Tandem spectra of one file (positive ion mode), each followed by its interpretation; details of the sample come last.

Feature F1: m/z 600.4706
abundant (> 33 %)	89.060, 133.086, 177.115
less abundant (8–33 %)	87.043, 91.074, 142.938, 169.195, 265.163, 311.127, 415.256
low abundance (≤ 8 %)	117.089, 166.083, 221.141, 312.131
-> Ion formula C30H66NO10+; adduct and structure open. Likely class: Organooxygen compounds. (p = 1.00). tR 17.4 min.
Peaks:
  m/z 87.043 C4H7O2+
  m/z 89.060 C4H9O2+
  m/z 133.086 C6H13O3+
  m/z 169.195 C12H25+
  m/z 265.163 C12H25O6+
  m/z 415.256 C18H39O10+

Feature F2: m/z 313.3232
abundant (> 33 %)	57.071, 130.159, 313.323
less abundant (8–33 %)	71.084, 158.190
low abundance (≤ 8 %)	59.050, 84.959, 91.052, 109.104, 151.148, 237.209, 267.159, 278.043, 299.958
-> Likely formula C19H40N2O ([M+H]+, ion C19H41N2O+). Likely class: Organic carbonic acids and derivatives. (p = 0.96). tR 17.9 min.
Peaks:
  m/z 57.071 C4H9+
  m/z 59.050 C3H7O+
  m/z 71.084 C5H11+
  m/z 130.159 C8H20N+
  m/z 151.148 C11H19+
  m/z 158.190 C10H24N+
  m/z 313.323 C19H41N2O+ (precursor)
Structure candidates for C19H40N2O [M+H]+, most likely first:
  1-decyl-3-octylurea, CCCCCCCCCCNC(=O)NCCCCCCCC, p=0.50
  something else, p=0.50

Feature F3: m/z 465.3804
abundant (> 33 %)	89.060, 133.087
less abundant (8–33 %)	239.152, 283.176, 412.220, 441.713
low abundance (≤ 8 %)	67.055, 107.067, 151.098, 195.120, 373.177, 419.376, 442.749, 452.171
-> Likely formula C25H52O7 ([M+H]+, ion C25H53O7+). Likely class: Organooxygen compounds. (p = 0.94). tR 17.8 min.
Peaks:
  m/z 67.055 C5H7+
  m/z 151.098 C6H15O4+
  m/z 239.152 C10H23O6+
  m/z 283.176 C12H27O7+
  m/z 419.376 C24H51O5+
Structure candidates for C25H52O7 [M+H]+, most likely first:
  CCCCCCCCCCCCCOCCOCCOCCOCCOCCOCCO, p=0.18
  CCCCCCCCCCCC(C)OCCOCCOCCOCCOCCOCCO (in silico), p=0.09
  something else, p=0.73

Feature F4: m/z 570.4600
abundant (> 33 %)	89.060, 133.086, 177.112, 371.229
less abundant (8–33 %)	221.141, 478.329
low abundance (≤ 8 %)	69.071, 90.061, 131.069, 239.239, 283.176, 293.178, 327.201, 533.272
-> Likely formula C29H60O9 ([M+NH4]+, ion C29H64NO9+). (p = 0.93). tR 17.7 min.
Peaks:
  m/z 69.071 C5H9+
  m/z 89.060 C4H9O2+
  m/z 133.086 C6H13O3+
  m/z 177.112 C8H17O4+
  m/z 221.141 C10H21O5+
  m/z 239.239 C16H31O+
  m/z 283.176 C12H27O7+
  m/z 327.201 C14H31O8+
  m/z 371.229 C16H35O9+
Structure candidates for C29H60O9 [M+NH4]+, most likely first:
  CCCCCCCCCCCC(C)OCCOCCOCCOCCOCCOCCOCCOCCO, p=0.26
  CCCCCCCCCCCCCOCCOCCOCCOCCOCCOCCOCCOCCO, p=0.14
  CCCCCCCCCCC(CC)OCCOCCOCCOCCOCCOCCOCCOCCO (in silico), p=0.04
  CCCCCCC(CCCCCC)OCCOCCOCCOCCOCCOCCOCCOCCO (in silico), p=0.03
  something else, p=0.53

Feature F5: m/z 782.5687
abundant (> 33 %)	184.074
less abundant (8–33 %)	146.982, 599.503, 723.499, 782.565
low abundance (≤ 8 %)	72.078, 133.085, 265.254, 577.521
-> Ion formula C42H82NNaO8P+; adduct and structure open. Likely class: Glycerophospholipids. (p = 0.97). tR 17.3 min.
Peaks:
  m/z 146.982 C2H5NaO4P+
  m/z 265.254 C18H33O+
  m/z 723.499 C39H73NaO8P+
  m/z 782.565 C42H82NNaO8P+ (precursor)

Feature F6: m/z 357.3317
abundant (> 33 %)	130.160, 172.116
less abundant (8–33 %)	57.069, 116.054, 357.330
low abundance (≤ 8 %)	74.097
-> Likely formula C21H44N2S ([M+H]+, ion C21H45N2S+). Likely class: Thioureas. (p = 0.96). tR 17.5 min.
Peaks:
  m/z 57.069 C4H9+
  m/z 74.097 C4H12N+
  m/z 116.054 C5H10NS+
  m/z 130.160 C8H20N+
  m/z 172.116 C9H18NS+
  m/z 357.330 C21H45N2S+ (precursor)
Structure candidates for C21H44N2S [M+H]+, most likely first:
  CCCCCCCCCCCCNC(=S)N(CCCC)CCCC (in silico), p=0.22
  something else, p=0.78

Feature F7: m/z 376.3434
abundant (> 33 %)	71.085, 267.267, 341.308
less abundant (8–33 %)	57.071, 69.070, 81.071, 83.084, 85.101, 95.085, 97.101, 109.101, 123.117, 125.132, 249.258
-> Tentative: MG 18:0 (C21H42O4, [M+NH4]+). tR 18.0 min.
Peaks:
  m/z 71.085 C5H11+
  m/z 81.071 C6H9+
  m/z 85.101 C6H13+
  m/z 95.085 C7H11+
  m/z 97.101 C7H13+
  m/z 109.101 C8H13+
  m/z 123.117 C9H15+
  m/z 125.132 C9H17+
  m/z 249.258 C18H33+
  m/z 267.267 C18H35O+
  m/z 341.308 C21H41O3+

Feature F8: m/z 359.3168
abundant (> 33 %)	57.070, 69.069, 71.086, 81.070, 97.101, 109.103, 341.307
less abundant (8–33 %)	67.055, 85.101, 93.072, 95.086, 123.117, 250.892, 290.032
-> [M+H]+ of C21H42O4. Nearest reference: MG 18:0; the fit is partial. tR 17.9 min.
Peaks:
  m/z 57.070 C4H9+
  m/z 67.055 C5H7+
  m/z 69.069 C5H9+
  m/z 71.086 C5H11+
  m/z 81.070 C6H9+
  m/z 85.101 C6H13+
  m/z 93.072 C7H9+
  m/z 95.086 C7H11+
  m/z 97.101 C7H13+
  m/z 123.117 C9H15+
  m/z 341.307 C21H41O3+

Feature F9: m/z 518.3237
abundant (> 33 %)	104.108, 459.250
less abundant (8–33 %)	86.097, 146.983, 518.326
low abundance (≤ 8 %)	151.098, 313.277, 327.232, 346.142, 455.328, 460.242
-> Lipid LPC 16:0 (C24H50NO7P, [M+Na]+), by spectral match. Class: lysophosphatidylcholine. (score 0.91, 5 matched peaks). tR 17.6 min.
Peaks:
  m/z 86.097 C5H12N+
  m/z 104.108 C5H14NO+
  m/z 146.983 C2H5NaO4P+
  m/z 459.250 C21H41NaO7P+
  m/z 518.326 C24H50NNaO7P+ (precursor)

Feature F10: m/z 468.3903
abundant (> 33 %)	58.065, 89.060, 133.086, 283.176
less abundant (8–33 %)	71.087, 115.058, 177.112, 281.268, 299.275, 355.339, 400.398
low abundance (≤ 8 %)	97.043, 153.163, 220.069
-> Ion formula C24H54NO7+; adduct and structure open. Likely class: Organooxygen compounds. (p = 0.95). tR 17.4 min.
Peaks:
  m/z 71.087 C5H11+
  m/z 153.163 C11H21+
  m/z 283.176 C12H27O7+

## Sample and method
Sample origin: Mus musculus
Acquired on: 6545 Q-TOF LC/MS
Study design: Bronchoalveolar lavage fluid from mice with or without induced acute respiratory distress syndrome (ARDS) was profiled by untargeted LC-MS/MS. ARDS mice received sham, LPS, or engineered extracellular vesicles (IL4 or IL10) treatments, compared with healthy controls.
Treatment: ARDS, sham treatment
Latitude and longitude as deposited: 40.00 N, 83.02 W
Extract: chloroform-methanol-water (1:3:1)
Material: bronchoalveolar lavage fluid
Health: ARDS
Data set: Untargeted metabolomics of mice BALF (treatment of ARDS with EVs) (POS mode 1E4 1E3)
